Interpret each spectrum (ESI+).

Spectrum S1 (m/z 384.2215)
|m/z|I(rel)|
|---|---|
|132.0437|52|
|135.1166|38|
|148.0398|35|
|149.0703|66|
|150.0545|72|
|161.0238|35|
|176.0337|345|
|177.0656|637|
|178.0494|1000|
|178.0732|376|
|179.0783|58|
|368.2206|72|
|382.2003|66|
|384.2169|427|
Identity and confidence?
Unassigned. It comes off at 4.8 min.

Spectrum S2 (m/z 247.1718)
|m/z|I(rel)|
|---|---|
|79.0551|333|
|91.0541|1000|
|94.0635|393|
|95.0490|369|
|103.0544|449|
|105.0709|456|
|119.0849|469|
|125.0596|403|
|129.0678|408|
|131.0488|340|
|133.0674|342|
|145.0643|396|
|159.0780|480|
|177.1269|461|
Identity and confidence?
The ion is C16H23O2+. (p = 0.92). It comes off at 5.1 min.
Annotated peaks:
  79.0551: C6H7+ (loss of C10H16O2)
  91.0541: C7H7+ (loss of C9H16O2)
  95.0490: C6H7O+ (loss of C10H16O)
  103.0544: C8H7+ (loss of C8H16O2)
  119.0849: C9H11+ (loss of C7H12O2)
  125.0596: C7H9O2+ (loss of C9H14)
  131.0488: C9H7O+ (loss of C7H16O)
  145.0643: C10H9O+ (loss of C6H14O)
  177.1269: C12H17O+ (loss of C4H6O)

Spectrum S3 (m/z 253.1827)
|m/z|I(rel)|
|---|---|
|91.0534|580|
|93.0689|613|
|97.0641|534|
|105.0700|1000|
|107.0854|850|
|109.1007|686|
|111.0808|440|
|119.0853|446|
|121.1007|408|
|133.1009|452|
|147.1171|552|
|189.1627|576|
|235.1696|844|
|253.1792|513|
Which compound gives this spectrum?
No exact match. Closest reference: Verrucarol, CC1=CC2OC3CC(O)C(C)(C2(CO)CC1)C31CO1 ([M+H]+ 267.1591), shifted by -13.9793 (+H2 -O). 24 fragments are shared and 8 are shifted. Ion C15H25O3+, neutral C15H24O3. The formula is firmer than the structure. It comes off at 5.2 min.
Annotated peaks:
  91.0534: C7H7+ (loss of C8H18O3)
  93.0689: C7H9+ (loss of C8H16O3)
  97.0641: C6H9O+ (loss of C9H16O2)
  105.0700: C8H9+ (loss of C7H16O3)
  107.0854: C8H11+ (loss of C7H14O3)
  109.1007: C8H13+ (loss of C7H12O3)
  119.0853: C9H11+ (loss of C6H14O3)
  147.1171: C11H15+ (loss of C4H10O3)
  189.1627: C14H21+ (loss of CH2O2 + H2O)
  235.1696: C15H23O2+ (loss of H2O)
  253.1792: precursor

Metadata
Source: Stachybotrys
MS platform: Xevo G2 Q-Tof
Treatment: SAHA (HDAC inhibitor)
Study: Stachybotrys at
